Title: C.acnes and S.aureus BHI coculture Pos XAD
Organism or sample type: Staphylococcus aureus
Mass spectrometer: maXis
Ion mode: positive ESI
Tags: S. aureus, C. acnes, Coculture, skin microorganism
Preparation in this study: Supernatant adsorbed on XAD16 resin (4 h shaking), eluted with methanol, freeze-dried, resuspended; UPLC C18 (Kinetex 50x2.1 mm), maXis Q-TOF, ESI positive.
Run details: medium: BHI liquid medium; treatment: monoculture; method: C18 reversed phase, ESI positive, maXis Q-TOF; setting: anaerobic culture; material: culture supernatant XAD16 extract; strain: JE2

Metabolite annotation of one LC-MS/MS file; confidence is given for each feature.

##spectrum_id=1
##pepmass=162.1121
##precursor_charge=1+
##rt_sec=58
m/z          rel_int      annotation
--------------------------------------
102.0912     94           C5H12NO+ loss of C2H4O2
103.0391     71           C4H7O3+ loss of C3H9N
103.0933     6
104.0419     6
110.0717     4
162.1114     100          C7H16NO3+ (precursor)
//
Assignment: Composition C7H16NO3+; not identified further. Class: Organonitrogen compounds.

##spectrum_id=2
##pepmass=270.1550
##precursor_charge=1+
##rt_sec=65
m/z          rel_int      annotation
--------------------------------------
141.0652     10           C6H9N2O2+ loss of C5H11N3O
165.1012     8            C9H13N2O+ loss of C2H7N3O2
183.1118     9            C9H15N2O2+ loss of C2H5N3O
210.1231     6            C10H16N3O2+ loss of CH4N2O
211.1068     100          C10H15N2O3+ loss of CH5N3
212.1101     12
270.1548     16           C11H20N5O3+ (precursor)
//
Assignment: Ion C11H20N5O3+, likely [M+H]+ of C11H19N5O3; structure open. Class: Carboxylic acids and derivatives.
Possible structures for C11H19N5O3 [M+H]+ (probability): N=C(N)NCCCC1NC(=O)C2CC(O)CN2C1=O (in silico): 0.15; NC(N)=NCCCC1NC2CCC(C(=O)O)N2C1=O (in silico): 0.03; none of these: 0.82

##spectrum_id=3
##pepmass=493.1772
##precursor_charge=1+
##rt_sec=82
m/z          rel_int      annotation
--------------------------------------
102.0544     8            C4H8NO2+
140.0709     26           C7H10NO2+
148.0614     19
168.0656     11           C8H10NO3+
185.0556     19           C7H9N2O4+
185.0931     14           C11H11N3+•
189.0863     8            C7H13N2O4+
199.0704     8            C8H11N2O4+
203.0674     10           C10H9N3O2+•
203.1024     100          C8H15N2O4+
204.1026     6
217.0838     13
227.0660     14           C9H11N2O5+
228.0512     7
231.0973     25           C9H15N2O5+
245.0779     19           C12H11N3O3+•
263.0871     32           C9H15N2O7+
346.1254     7
//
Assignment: Ion C18H29N4O12+, likely [M+H]+ of C18H28N4O12; structure open. Class: Polypeptides.
Possible structures for C18H28N4O12 [M+H]+ (probability): CC(O)C(N)C(=O)NC(CCC(=O)O)C(=O)NC(CC(=O)O)C(=O)NC(CCC(=O)O)C(=O)O (in silico): 0.12; none of these: 0.88

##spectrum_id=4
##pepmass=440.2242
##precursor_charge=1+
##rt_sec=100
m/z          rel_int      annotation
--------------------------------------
112.0875     3
115.0865     4            C5H11N2O+
140.0813     6            C6H10N3O+
155.0813     3            C7H11N2O2+
158.0919     10           C6H12N3O2+
175.1182     12           C6H15N4O2+
212.1385     8            C10H18N3O2+
213.1227     5            C10H17N2O3+
237.1343     4            C11H17N4O2+
255.1438     43           C11H19N4O3+ loss of C7H11N3O3
256.1456     5
266.1126     4            C12H16N3O4+ loss of C6H14N4O2
272.1711     3            C11H22N5O3+ loss of C7H8N2O3
312.1654     6            C13H22N5O4+ loss of C5H8N2O2
380.1927     3            C17H26N5O5+ loss of CH4N2O
398.2026     3            C17H28N5O6+ loss of CH2N2
423.1986     5            C18H27N6O6+ loss of NH3
440.2238     100          C18H30N7O6+ (precursor)
//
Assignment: Ion C18H30N7O6+, likely [M+H]+ of C18H29N7O6; structure open. Class: Polypeptides.
Possible structures for C18H29N7O6 [M+H]+ (probability): N=C(N)NCCCC(NC(=O)C1CCCN1C(=O)CNC(=O)C1CCC(=O)N1)C(=O)O (in silico): 0.16; none of these: 0.84

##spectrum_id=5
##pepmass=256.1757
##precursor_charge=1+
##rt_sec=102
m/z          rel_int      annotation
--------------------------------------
98.0602      12           C5H8NO+ loss of C6H14N4O
124.1118     8            C8H14N+ loss of C3H8N4O2
127.0865     7            C6H11N2O+ loss of C5H11N3O
152.1068     12           C9H14NO+ loss of C2H8N4O
167.1173     5            C9H15N2O+ loss of C2H7N3O
169.1329     51           C9H17N2O+ loss of C2H5N3O
170.1370     5
195.1118     28           C10H15N2O2+ loss of CH7N3
196.1161     6
197.1277     100          C10H17N2O2+ loss of CH5N3
198.1306     12
239.1490     4            C11H19N4O2+ loss of NH3
256.1756     15           C11H22N5O2+ (precursor)
//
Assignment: Ion C11H22N5O2+, likely [M+H]+ of C11H21N5O2; structure open. Class: Carboxylic acids and derivatives.
Possible structures for C11H21N5O2 [M+H]+ (probability): CC(C)C1NC(=O)C(CCCNC(=N)N)NC1=O (in silico): 0.17; none of these: 0.83

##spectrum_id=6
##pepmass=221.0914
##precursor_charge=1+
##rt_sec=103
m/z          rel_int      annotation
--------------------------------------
103.0532     4
104.0500     4
110.0714     12
120.0819     4
130.0647     100          C9H8N+ loss of C2H5NO3
131.0680     11
132.0442     81           C8H6NO+ loss of C3H7NO2
133.0480     7
148.0759     4            C9H10NO+ loss of C2H3NO2
157.0759     40           C10H9N2+ loss of CH2O2 + H2O
158.0595     72           C10H8NO+ loss of CH5NO2
159.0625     10
175.0843     14
175.1181     4
//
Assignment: Ion C11H13N2O3+, likely [M+H]+ of C11H12N2O3; structure open. Class: Indoles and derivatives.
Possible structures for C11H12N2O3 [M+H]+ (probability): Oxindolylalanine, NC(CC1C(=O)Nc2ccccc21)C(=O)O: 0.27; 2-amino-3-(3-hydroxyindol-3-yl)propanoic acid, NC(CC1(O)C=Nc2ccccc21)C(=O)O: 0.05; 2-(3-amino-2-oxo-3,4-dihydro-1H-quinolin-4-yl)acetic acid, NC1C(=O)Nc2ccccc2C1CC(=O)O: 0.04; NC1CC2(O)C(O)c3ccccc3N2C1=O (in silico): 0.03; none of these: 0.61

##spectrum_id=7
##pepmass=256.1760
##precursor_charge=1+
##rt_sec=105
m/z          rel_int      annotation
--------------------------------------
98.0602      14           C5H8NO+ loss of C6H14N4O
124.1109     7            C8H14N+ loss of C3H8N4O2
127.0861     7            C6H11N2O+ loss of C5H11N3O
152.1062     12           C9H14NO+ loss of C2H8N4O
167.1181     6            C9H15N2O+ loss of C2H7N3O
169.1327     50           C9H17N2O+ loss of C2H5N3O
170.1361     6
195.1120     26           C10H15N2O2+ loss of CH7N3
196.1161     6
197.1275     100          C10H17N2O2+ loss of CH5N3
198.1303     13
239.1490     5            C11H19N4O2+ loss of NH3
256.1758     15           C11H22N5O2+ (precursor)
//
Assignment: Ion C11H22N5O2+, likely [M+H]+ of C11H21N5O2; structure open. Class: Carboxylic acids and derivatives.
Possible structures for C11H21N5O2 [M+H]+ (probability): CC(C)C1NC(=O)C(CCCNC(=N)N)NC1=O (in silico): 0.17; none of these: 0.83

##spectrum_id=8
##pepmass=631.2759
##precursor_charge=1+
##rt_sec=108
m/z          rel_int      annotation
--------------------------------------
129.1015     3
166.0529     18           C5H12NO3S+
199.1067     17           C9H15N2O3+
209.0910     4            C10H13N2O3+
240.1335     7            C11H18N3O3+
263.1049     100
264.1076     12
265.1024     4
351.1647     5
369.1757     7
374.1360     6
567.2769     4
631.2742     28           C26H43N6O10S+ (precursor)
//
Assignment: Ion C26H43N6O10S+, likely [M+H]+ of C26H42N6O10S; structure open. Class: Polypeptides.
Possible structures for C26H42N6O10S [M+H]+ (probability): CS(=O)CCC(NC(=O)C1CCCN1C(=O)C(CCC(=O)O)NC(=O)C(CCCCN)NC(=O)C1CCC(=O)N1)C(=O)O (in silico): 0.23; none of these: 0.77

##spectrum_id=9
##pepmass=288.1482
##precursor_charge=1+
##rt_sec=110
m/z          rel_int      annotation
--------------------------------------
98.0606      5            C5H8NO+ loss of C6H14N4OS
112.0872     4
116.0697     9            C5H10NO2+ loss of C6H12N4S
125.0692     4
153.0651     10           C7H9N2O2+ loss of C4H13N3S
153.1024     13           C8H13N2O+ loss of C3H9N3OS
163.0863     24           C9H11N2O+ loss of C2H11N3OS
181.0964     100          C9H13N2O2+ loss of C2H9N3S
182.0997     13
187.1061     3
201.1056     7            C9H17N2OS+ loss of C2H5N3O
229.0998     77           C10H17N2O2S+ loss of CH5N3
230.1033     9
231.0993     3
271.1200     6            C11H19N4O2S+ loss of NH3
288.1487     14           C11H22N5O2S+ (precursor)
//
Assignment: Ion C11H22N5O2S+, likely [M+H]+ of C11H21N5O2S; structure open.
Possible structures for C11H21N5O2S [M+H]+ (probability): CSCCC1NC(=O)C(CCCNC(=N)N)NC1=O (in silico): 0.20; none of these: 0.80

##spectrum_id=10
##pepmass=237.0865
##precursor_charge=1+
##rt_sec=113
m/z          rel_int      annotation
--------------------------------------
128.0488     12           C9H6N+ loss of C2H7NO4
146.0595     100          C9H8NO+ loss of C2H5NO3
147.0642     13
//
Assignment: Ion C11H13N2O4+, likely [M+H]+ of C11H12N2O4; structure open.
Possible structures for C11H12N2O4 [M+H]+ (probability): 3-(3-hydroxy-2-oxo-2,3-dihydro-1H-indol-3-yl)-alanine, NC(CC1(O)C(=O)Nc2ccccc21)C(=O)O: 0.22; Formylkynurenine, NC(CC(=O)c1ccccc1NC=O)C(=O)O: 0.11; none of these: 0.67

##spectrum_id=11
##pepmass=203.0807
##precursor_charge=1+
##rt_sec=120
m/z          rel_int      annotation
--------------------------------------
103.0543     5            C8H7+ loss of C3H4N2O2
110.0726     4
120.0805     16           C8H10N+ loss of C3HNO2
130.0647     100          C9H8N+ loss of C2H3NO2
131.0654     14
157.0756     69           C10H9N2+ loss of CH2O2
158.0791     7
185.0699     6            C11H9N2O+ loss of H2O
203.0804     14           C11H11N2O2+ (precursor)
//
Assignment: Ion C11H11N2O2+, likely [M+H]+ of C11H10N2O2; structure open.
Possible structures for C11H10N2O2 [M+H]+ (probability): Imino-tryptophan, N=C(Cc1c[nH]c2ccccc12)C(=O)O: 0.09; 2-(1H-1,4-benzodiazepin-3-yl)acetic acid, O=C(O)CC1=CNc2ccccc2C=N1: 0.03; none of these: 0.88

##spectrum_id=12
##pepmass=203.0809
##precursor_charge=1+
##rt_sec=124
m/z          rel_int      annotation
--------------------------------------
96.0774      3
103.0550     16
110.0688     10
112.0874     4
115.0556     4
120.0805     44           C8H10N+ loss of C3HNO2
129.1026     5
130.0648     100          C9H8N+ loss of C2H3NO2
131.0653     15
156.0722     3
157.0750     44           C10H9N2+ loss of CH2O2
158.0599     6            C10H8NO+ loss of CH3NO
158.0804     14
159.0805     4
175.1147     8
185.0757     4
200.1072     6
203.0807     9            C11H11N2O2+ (precursor)
//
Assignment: Composition C11H11N2O2+; not identified further. This ion alone may not settle the call.

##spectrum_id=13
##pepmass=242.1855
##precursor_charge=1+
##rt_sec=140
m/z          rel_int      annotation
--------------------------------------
96.0807      7            C6H10N+ loss of C6H14N2O2
112.0759     18           C6H10NO+ loss of C6H14N2O
113.0344     14           C4H5N2O2+ loss of C8H19N
113.1066     18           C6H13N2+ loss of C6H11NO2
124.0750     5            C7H10NO+ loss of C5H14N2O
125.0698     5            C6H9N2O+ loss of C6H15NO
129.1020     8            C6H13N2O+ loss of C6H11NO
141.1019     43           C7H13N2O+ loss of C5H11NO
152.1432     37           C10H18N+ loss of C2H6N2O2
169.0969     5            C8H13N2O2+ loss of C4H11N
170.1051     9
180.1383     7            C11H18NO+ loss of CH6N2O
181.0956     10
197.1641     52           C11H21N2O+ loss of CH3NO
198.1667     7
225.1591     100          C12H21N2O2+ loss of NH3
226.1619     13
242.1861     12           C12H24N3O2+ (precursor)
//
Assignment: Ion C12H24N3O2+, likely [M+H]+ of C12H23N3O2; structure open.
Possible structures for C12H23N3O2 [M+H]+ (probability): 3-(4-aminobutyl)-6-(2-methylpropyl)piperazine-2,5-dione, CC(C)CC1NC(=O)C(CCCCN)NC1=O: 0.25; 3-(4-aminobutyl)-6-[(2S)-butan-2-yl]piperazine-2,5-dione, CCC(C)C1NC(=O)C(CCCCN)NC1=O (in silico): 0.06; none of these: 0.69

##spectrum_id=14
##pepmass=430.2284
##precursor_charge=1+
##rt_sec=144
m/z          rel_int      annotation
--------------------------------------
110.0729     6
130.0491     21           C5H8NO3+
143.0810     53           C6H11N2O2+
143.1166     6            C7H15N2O+
147.0769     42
155.0797     5
171.0758     100          C7H11N2O3+
172.0790     8
181.0962     20           C9H13N2O2+
187.1070     6            C8H15N2O3+
217.1203     9
225.1598     7            C12H21N2O2+
242.1847     11           C12H24N3O2+ loss of C6H8N2O5
245.0948     8
256.1667     11
260.1587     20           C11H22N3O4+ loss of C7H10N2O3
284.1597     18           C13H22N3O4+ loss of C5H10N2O3
430.2316     10           C18H32N5O7+ (precursor)
//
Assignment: Ion C18H32N5O7+, likely [M+H]+ of C18H31N5O7; structure open.

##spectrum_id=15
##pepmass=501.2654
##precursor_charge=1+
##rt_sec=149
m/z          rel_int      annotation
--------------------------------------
157.1332     53           C8H17N2O+
167.0811     4
184.1061     4
185.1273     27           C9H17N2O2+
195.0751     5            C9H11N2O3+
203.1017     100          C8H15N2O4+
204.1053     7
212.1021     11           C9H14N3O3+
228.1330     5            C10H18N3O3+
241.0809     22
282.1090     5
282.1448     5            C13H20N3O4+
283.0917     34           C12H15N2O6+
284.0945     4
299.1331     9            C12H19N4O5+
299.1712     10           C13H23N4O4+
300.1182     13           C12H18N3O6+
317.1451     12           C12H21N4O6+ loss of C9H16N2O2
//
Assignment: Ion C21H37N6O8+, likely [M+H]+ of C21H36N6O8; structure open. Class: Polypeptides.
Possible structures for C21H36N6O8 [M+H]+ (probability): CC(C)CC(NC(=O)C(C)N)C(=O)NC(CC(N)=O)C(=O)N1CCCC1C(=O)NC(CO)C(=O)O (in silico): 0.07; CCC(C)C(NC(=O)C(C)N)C(=O)NC(CC(N)=O)C(=O)N1CCCC1C(=O)NC(CO)C(=O)O (in silico): 0.04; none of these: 0.89

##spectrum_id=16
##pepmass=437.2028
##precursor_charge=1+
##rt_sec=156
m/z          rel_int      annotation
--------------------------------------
136.0753     55           C8H10NO+
137.0786     4
203.1019     100          C8H15N2O4+
204.1055     10
207.1126     24           C11H15N2O2+
208.1166     3
//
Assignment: Ion C20H29N4O7+, likely [M+H]+ of C20H28N4O7; structure open. Class: Polypeptides.
Possible structures for C20H28N4O7 [M+H]+ (probability): CC(N)C(=O)NC(Cc1ccc(O)cc1)C(=O)N1CCCC1C(=O)NC(CO)C(=O)O (in silico): 0.21; none of these: 0.79

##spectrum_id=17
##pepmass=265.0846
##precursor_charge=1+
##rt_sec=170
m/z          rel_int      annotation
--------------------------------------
102.0565     10
104.0525     82           C4H10NS+ loss of C5H7NO5
110.0706     99
120.0808     16           C8H10N+ loss of CH7NO5S
126.0542     21           C6H8NO2+ loss of C3H9NO3S
129.1039     11
130.0861     18           C6H12NO2+ loss of C3H5NO3S
133.0310     100          C5H9O2S+ loss of C4H8N2O3
143.1212     11
144.0649     32           C6H10NO3+ loss of C3H7NO2S
147.1117     17           C6H15N2O2+ loss of C3H2O3S
150.0576     38           C5H12NO2S+ loss of C4H5NO3
154.0480     29
171.0760     44           C7H11N2O3+ loss of C2H6O2S
175.1184     14
203.0775     37
226.1577     13
244.1623     20
//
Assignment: Ion C9H17N2O5S+, likely [M+H]+ of C9H16N2O5S; structure open.
Possible structures for C9H16N2O5S [M+H]+ (probability): CSCCC(NC(=O)CC(N)C(=O)O)C(=O)O: 0.22; Asp-Met, CSCCC(NC(=O)C(N)CC(=O)O)C(=O)O: 0.07; none of these: 0.71

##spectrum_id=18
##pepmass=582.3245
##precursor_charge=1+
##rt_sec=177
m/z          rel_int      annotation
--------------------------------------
129.0655     5            C5H9N2O2+
129.1019     100          C6H13N2O+
130.1051     5
169.1330     4
181.0972     4            C9H13N2O2+
195.0750     4
212.1030     6            C9H14N3O3+
215.1383     81           C10H19N2O3+
216.1391     9
240.0988     6            C11H10N7+
240.1327     33           C11H18N3O3+
241.1351     4
343.2313     13
344.2360     4
351.1666     12
368.1936     7
465.2450     10
582.3236     41           C26H44N7O8+ (precursor)
//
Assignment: Ion C26H44N7O8+, likely [M+H]+ of C26H43N7O8; structure open. Class: Polypeptides.
Possible structures for C26H43N7O8 [M+H]+ (probability): CC(C)C(NC(=O)C1CCCN1C(=O)C(CCCCN)NC(=O)C(CCC(N)=O)NC(=O)C1CCC(=O)N1)C(=O)O (in silico): 0.17; none of these: 0.83

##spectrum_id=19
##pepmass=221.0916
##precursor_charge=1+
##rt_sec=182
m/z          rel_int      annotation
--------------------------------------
110.0725     7
120.0800     5            C8H10N+ loss of C3H3NO3
130.0655     72           C9H8N+ loss of C2H5NO3
131.0688     8
132.0442     83           C8H6NO+ loss of C3H7NO2
133.0478     5
156.0659     3
157.0755     41           C10H9N2+ loss of CH2O2 + H2O
158.0597     100          C10H8NO+ loss of CH5NO2
159.0636     11
175.0865     22           C10H11N2O+ loss of CH2O2
176.0885     7
//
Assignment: Ion C11H13N2O3+, likely [M+H]+ of C11H12N2O3; structure open. Class: Indoles and derivatives.
Possible structures for C11H12N2O3 [M+H]+ (probability): Oxindolylalanine, NC(CC1C(=O)Nc2ccccc21)C(=O)O: 0.21; 2-amino-3-(3-hydroxyindol-3-yl)propanoic acid, NC(CC1(O)C=Nc2ccccc21)C(=O)O: 0.05; 2-(3-amino-2-oxo-3,4-dihydro-1H-quinolin-4-yl)acetic acid, NC1C(=O)Nc2ccccc2C1CC(=O)O: 0.04; NC1CC2(O)C(O)c3ccccc3N2C1=O (in silico): 0.03; none of these: 0.67

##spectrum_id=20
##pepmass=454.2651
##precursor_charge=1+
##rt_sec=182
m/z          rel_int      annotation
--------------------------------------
129.1019     18           C6H13N2O+
155.0815     4
169.1330     6            C9H17N2O+
181.0967     4            C9H13N2O2+
215.1370     100
216.1434     10           C8H18N5O2+
222.1186     3
240.1338     12           C11H18N3O3+
244.1255     5            C5H18N5O6+
254.1482     6            C12H20N3O3+
337.1889     5
454.2622     6            C21H36N5O6+ (precursor)
//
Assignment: Ion C21H36N5O6+, likely [M+H]+ of C21H35N5O6; structure open. Class: Polypeptides.
Possible structures for C21H35N5O6 [M+H]+ (probability): CC(C)C(NC(=O)C1CCCN1C(=O)C(CCCCN)NC(=O)C1CCC(=O)N1)C(=O)O (in silico): 0.22; none of these: 0.78

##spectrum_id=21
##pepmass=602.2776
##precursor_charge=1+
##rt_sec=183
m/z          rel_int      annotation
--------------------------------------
130.0502     14           C5H8NO3+
143.0818     16           C6H11N2O2+
147.0749     52           C5H11N2O3+
171.0756     100          C7H11N2O3+
171.1097     8
188.1004     27
244.1277     18           C10H18N3O4+
256.1647     34           C12H22N3O3+
260.1599     34
284.1596     50
285.1614     10
286.0994     9
343.1245     23           C13H19N4O7+
414.1965     11
430.2293     80
431.2292     17           C22H31N4O5+ loss of C2H9N3O6
456.2085     35           C19H30N5O8+ loss of C5H10N2O3
457.2096     10
//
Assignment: Ion C24H40N7O11+, likely [M+H]+ of C24H39N7O11; structure open. Class: Carboxylic acids and derivatives.

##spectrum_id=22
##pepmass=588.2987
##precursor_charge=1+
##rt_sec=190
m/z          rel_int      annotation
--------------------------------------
173.1287     5            C8H17N2O2+
185.0543     6            C7H9N2O4+
187.1059     60
188.1084     5
198.0857     7            C8H12N3O3+
202.0807     60           C7H12N3O4+
203.0867     5
257.1232     8
259.1034     8            C9H15N4O5+
267.1056     4            C10H19O8+
268.0927     18
275.1332     8            C10H19N4O5+
285.1181     100
286.1213     14
303.1283     52
304.1308     6
356.1906     4
384.1861     18
//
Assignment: Ion C24H42N7O10+, likely [M+H]+ of C24H41N7O10; structure open. Class: Carboxylic acids and derivatives.

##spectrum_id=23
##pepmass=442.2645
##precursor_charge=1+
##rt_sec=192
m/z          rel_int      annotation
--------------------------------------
133.0602     9            C4H9N2O3+
185.1645     12           C10H21N2O+
213.0862     22           C9H13N2O4+
214.0880     4
230.1130     100          C9H16N3O4+
231.1159     11
//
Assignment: Ion C20H36N5O6+, likely [M+H]+ of C20H35N5O6; structure open.
Possible structures for C20H35N5O6 [M+H]+ (probability): CCC(C)C(N)C(=O)NC(C(=O)N1CCCC1C(=O)NC(CC(N)=O)C(=O)O)C(C)C (in silico): 0.10; CC(C)CC(N)C(=O)NC(C(=O)N1CCCC1C(=O)NC(CC(N)=O)C(=O)O)C(C)C (in silico): 0.07; none of these: 0.83

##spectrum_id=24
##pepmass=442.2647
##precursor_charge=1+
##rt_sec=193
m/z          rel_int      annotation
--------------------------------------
133.0607     7            C4H9N2O3+
185.1642     13           C10H21N2O+
213.0859     25           C9H13N2O4+
230.1126     100          C9H16N3O4+
231.1158     11
//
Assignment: Ion C20H36N5O6+, likely [M+H]+ of C20H35N5O6; structure open.
Possible structures for C20H35N5O6 [M+H]+ (probability): CCC(C)C(N)C(=O)NC(C(=O)N1CCCC1C(=O)NC(CC(N)=O)C(=O)O)C(C)C (in silico): 0.10; CC(C)CC(N)C(=O)NC(C(=O)N1CCCC1C(=O)NC(CC(N)=O)C(=O)O)C(C)C (in silico): 0.07; none of these: 0.83

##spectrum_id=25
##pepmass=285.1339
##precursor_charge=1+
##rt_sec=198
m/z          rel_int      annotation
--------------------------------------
103.0546     3
110.0712     100          C5H8N3+ loss of C10H9NO2
111.0739     6
120.0805     37           C8H10N+ loss of C7H7N3O2
129.1017     3
130.0643     6            C9H8N+ loss of C6H9N3O2
166.0602     12           C7H8N3O2+ loss of C8H9N
187.0858     5            C11H11N2O+ loss of C4H6N2O
195.0895     4
212.1179     69           C13H14N3+ loss of C2H3NO2
213.1201     8
224.1176     6            C14H14N3+ loss of CH3NO2
240.1095     3
257.1394     23           C14H17N4O+ loss of CO
258.1403     4
267.1216     3
268.1091     10
285.1335     54           C15H17N4O2+ (precursor)
//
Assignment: Composition C15H17N4O2+; not identified further. Class: Carboxylic acids and derivatives.
Possible structures (probability): CYCLO(-HIS-PHE), O=C1NC(Cc2cnc[nH]2)C(=O)NC1Cc1ccccc1 as [M+H]+: 0.49; Phe-his, NC(Cc1ccccc1)C(=O)NC(Cc1cnc[nH]1)C(=O)O as [M+H-H2O]+: 0.14; none of these: 0.37

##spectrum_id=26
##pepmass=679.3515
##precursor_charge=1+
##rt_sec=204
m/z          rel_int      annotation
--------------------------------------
110.0713     35           C5H8N3+
147.0739     7
155.0921     26           C6H11N4O+
186.0858     7            C7H12N3O3+
244.1280     71
248.1125     7
249.0972     19
266.1234     80
267.1261     8
299.1711     14
305.1357     18
323.1449     46
408.2351     50
409.2386     11
436.2290     100
437.2326     22
457.2036     10
679.3500     68           C29H47N10O9+ (precursor)
//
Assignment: Ion C29H47N10O9+, likely [M+H]+ of C29H46N10O9; structure open. Class: Polypeptides.
Possible structures for C29H46N10O9 [M+H]+ (probability): CC(C)CC(NC(=O)CNC(=O)C(CCC(N)=O)NC(=O)C(N)Cc1cnc[nH]1)C(=O)N1CCCC1C(=O)NC(CCC(N)=O)C(=O)O: 0.46; CCC(C)C(NC(=O)CNC(=O)C(CCC(N)=O)NC(=O)C(N)Cc1cnc[nH]1)C(=O)N1CCCC1C(=O)NC(CCC(N)=O)C(=O)O (in silico): 0.05; none of these: 0.49

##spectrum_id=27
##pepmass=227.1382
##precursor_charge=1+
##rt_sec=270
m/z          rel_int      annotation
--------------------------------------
114.0547     22           C5H8NO2+ loss of C6H11NO
114.0912     18           C6H12NO+ loss of C5H7NO2
115.0943     5
126.0539     4            C6H8NO2+ loss of C5H11NO
136.1122     29           C9H14N+ loss of C2H5NO3
137.1131     3
143.0820     12
153.1383     11           C9H17N2+ loss of C2H2O3
154.1212     9            C9H16NO+ loss of C2H3NO2
170.0681     23           C7H10N2O3+•
171.1455     3
181.1329     5            C10H17N2O+ loss of CH2O2
182.1179     5            C10H16NO2+ loss of CH3NO
183.1485     4            C10H19N2O+ loss of CO2
199.1429     33           C10H19N2O2+ loss of CO
200.1442     4
210.1103     6            C11H16NO3+ loss of NH3
227.1382     100          C11H19N2O3+ (precursor)
//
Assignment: Composition C11H19N2O3+; not identified further. Class: Carboxylic acids and derivatives.

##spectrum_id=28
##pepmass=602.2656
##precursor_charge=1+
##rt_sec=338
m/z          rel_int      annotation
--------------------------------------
116.0705     12           C5H10NO2+
120.0813     3
167.0814     13           C8H11N2O2+
169.1326     6            C9H17N2O+
215.0845     6
217.1326     100          C13H17N2O+
218.1357     12
229.1538     11           C11H21N2O3+
243.0793     7
245.1275     36           C14H17N2O2+
246.1300     5
257.0940     6
263.1372     12           C14H19N2O3+
340.1311     24           C15H22N3O4S+
341.1360     5
360.1900     12
361.1941     3
459.2022     5
//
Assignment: Ion C29H40N5O7S+, likely [M+H]+ of C29H39N5O7S; structure open.
Possible structures for C29H39N5O7S [M+H]+ (probability): CSCCC(NC(=O)C1CCC(=O)N1)C(=O)N1CCCC1C(=O)NC(Cc1ccccc1)C(=O)N1CCCC1C(=O)O (in silico): 0.22; none of these: 0.78

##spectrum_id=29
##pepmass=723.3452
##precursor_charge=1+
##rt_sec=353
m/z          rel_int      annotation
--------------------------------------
212.1019     22           C9H14N3O3+
229.1539     100          C11H21N2O3+
230.1567     13
280.2009     18           C15H26N3O2+
289.1020     17
308.1969     7
343.1956     6
360.1389     17
379.1961     18
380.1988     6
439.2905     56
440.2486     38           C19H38NO10+
440.2918     20
441.2549     11
534.2191     19
561.3367     9
589.3340     10
647.3058     7
//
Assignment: Formula C31H54N4O13S ([M+H]+), rings plus double bonds: 7. No structure assigned.
